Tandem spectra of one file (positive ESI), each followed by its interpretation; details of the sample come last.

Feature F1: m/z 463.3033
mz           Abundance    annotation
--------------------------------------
109.065      136          C7H9O+
145.101      35
147.117      68           C11H15+
159.117      44           C12H15+
161.132      72           C12H17+
173.133      31
255.210      972          C19H27+
273.221      1000         C19H29O+
289.216      68           C19H29O2+
445.294      89           C27H41O5+ (loss of H2O)
Result: Ion formula C27H43O6+; adduct and structure open. Retention time: 6.3 min.

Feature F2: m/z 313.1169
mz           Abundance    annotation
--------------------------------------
84.960       146
189.055      43           C11H9O3+
199.039      401          C12H7O3+
217.049      1000         C12H9O4+ (loss of C5H8N2)
235.060      105
240.065      114          C14H10NO3+ (loss of C3H7NO)
Result: Formula only (level 4): C17H16N2O4, [M+H]+. Retention time: 6.5 min.

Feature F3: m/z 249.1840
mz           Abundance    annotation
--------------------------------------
69.070       68           C5H9+
81.070       69           C6H9+
84.960       203
95.085       105          C7H11+
109.101      76           C8H13+
111.044      95           C6H7O2+
125.987      176
133.101      72           C10H13+
137.060      1000         C8H9O2+
143.997      115
147.117      91           C11H15+
149.012      96
152.070      353
161.096      223          C11H13O+ (loss of C5H12O)
163.027      191
184.989      97
193.121      92           C12H17O2+ (loss of C4H8)
200.105      294
203.179      112          C15H23+ (loss of CH2O2)
203.881      70
231.175      111          C16H23O+ (loss of H2O)
249.185      256          C16H25O2+ precursor
Result: Ion formula C16H25O2+; adduct and structure open. Retention time: 6.5 min.
Chance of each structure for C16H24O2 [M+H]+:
- Octyl phenylacetate, CCCCCCCCOC(=O)Cc1ccccc1: 0.10
- 2,5-bis(3-methylbutyl)cyclohexa-2,5-diene-1,4-dione, CC(C)CCC1=CC(=O)C(CCC(C)C)=CC1=O: 0.03
- something else: 0.87

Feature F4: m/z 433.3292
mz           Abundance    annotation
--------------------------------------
85.065       59           C5H9O+
113.060      52           C6H9O2+
147.117      53           C11H15+
255.210      628          C19H27+
273.221      1000         C19H29O+
357.278      110          C24H37O2+ (loss of C3H8O2)
415.321      181          C27H43O3+ (loss of H2O)
433.332      26           C27H45O4+ precursor
Result: Ion formula C27H45O4+; adduct and structure open. Retention time: 6.5 min.

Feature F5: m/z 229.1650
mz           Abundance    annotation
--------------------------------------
52.907       21
113.964      106
115.087      1000         C5H11N2O+
119.958      25
119.975      28
131.974      28
145.955      45
163.939      28
163.965      42
164.984      228
165.008      33
173.078      29
181.950      28
187.017      36
188.001      49
205.988      33
Result: Ion formula C10H21N4O2+; adduct and structure open. Retention time: 6.6 min.

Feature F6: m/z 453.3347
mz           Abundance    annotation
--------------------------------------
83.049       972          C5H7O+
95.086       471          C7H11+
107.086      361          C8H11+
109.101      310          C8H13+
119.086      310          C9H11+
121.101      306          C9H13+
133.101      224          C10H13+
135.117      351          C10H15+
147.117      462          C11H15+
149.132      298          C11H17+
159.117      484          C12H15+
161.132      645          C12H17+
163.148      248          C12H19+
175.148      339          C13H19+
177.164      269          C13H21+
187.148      355          C14H19+
189.164      714          C14H21+
201.164      1000         C15H21+
203.180      483          C15H23+
215.179      246          C16H23+
217.159      242          C15H21O+
407.330      295          C29H43O+ (loss of CH2O2)
Result: Ion formula C30H45O3+; adduct and structure open. Class: Prenol lipids. Retention time: 6.6 min.

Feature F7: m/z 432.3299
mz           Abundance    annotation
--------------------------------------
70.065       542          C4H8N+
81.070       28
84.081       33
116.071      322          C5H10NO2+
162.112      210          C7H16NO3+
172.097      105          C8H14NO3+
208.118      1000         C8H18NO5+
222.134      62           C9H20NO5+
299.257      102          C18H35O3+
340.285      60           C20H38NO3+ (loss of C3H8O3)
386.323      28
432.332      122          C23H46NO6+ precursor
Result: Ion formula probably C23H46NO6+. Retention time: 6.6 min.

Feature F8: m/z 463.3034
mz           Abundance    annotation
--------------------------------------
99.044       39
127.039      23
147.117      34
159.117      28
161.132      22
253.195      294          C19H25+
255.210      23
271.205      404          C19H27O+
273.221      23
289.216      1000         C19H29O2+
463.308      24           C27H43O6+ precursor
Result: Ion formula C27H43O6+; adduct and structure open. Retention time: 6.7 min.

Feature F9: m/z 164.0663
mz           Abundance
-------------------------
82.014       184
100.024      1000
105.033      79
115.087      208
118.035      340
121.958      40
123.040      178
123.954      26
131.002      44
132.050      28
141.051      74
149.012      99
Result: No confident match or formula. Retention time: 6.7 min.

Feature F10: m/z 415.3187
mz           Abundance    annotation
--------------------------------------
81.070       30           C6H9+
85.065       33           C5H9O+
95.086       46           C7H11+
105.070      33           C8H9+
107.086      35           C8H11+
109.101      40           C8H13+
119.085      214          C9H11+
125.096      51           C8H13O+
135.116      40           C10H15+
159.117      40           C12H15+
161.132      29           C12H17+
163.112      39           C11H15O+
163.148      33           C12H19+
167.107      58           C10H15O2+
181.123      89           C11H17O2+
187.148      31           C14H19+
215.180      407          C16H23+
253.195      48           C19H25+
255.211      163          C19H27+
273.220      128          C19H29O+
397.309      222          C27H41O2+ (loss of H2O)
415.321      1000         C27H43O3+ precursor
Result: Ion formula C27H43O3+; adduct and structure open. Retention time: 6.7 min.

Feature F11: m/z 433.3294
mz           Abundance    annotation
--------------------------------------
80.925       22
84.081       27
85.065       33
95.085       31
113.060      33
130.086      32
131.879      22
147.117      34
208.118      53
255.211      518          C19H27+
273.221      1000         C19H29O+
357.279      44           C24H37O2+ (loss of C3H8O2)
392.106      80
415.320      147          C27H43O3+ (loss of H2O)
Result: Ion formula C27H45O4+; adduct and structure open. Retention time: 6.7 min.

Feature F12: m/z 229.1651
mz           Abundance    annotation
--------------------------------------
69.921       49
113.964      120
115.087      1000         C5H11N2O+
116.952      95
146.907      59
146.972      66
163.965      57
164.984      583
188.001      213
205.987      56
Result: Ion formula C10H21N4O2+; adduct and structure open. Retention time: 6.8 min.

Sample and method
Sample origin: Equus quagga boehmi
MS platform: Q Exactive
Preparation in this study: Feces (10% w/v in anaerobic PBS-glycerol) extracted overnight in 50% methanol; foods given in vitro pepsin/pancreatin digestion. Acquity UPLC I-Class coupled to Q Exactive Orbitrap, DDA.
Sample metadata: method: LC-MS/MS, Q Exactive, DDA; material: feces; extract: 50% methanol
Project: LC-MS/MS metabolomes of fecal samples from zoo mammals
Keywords: Feces
Accession: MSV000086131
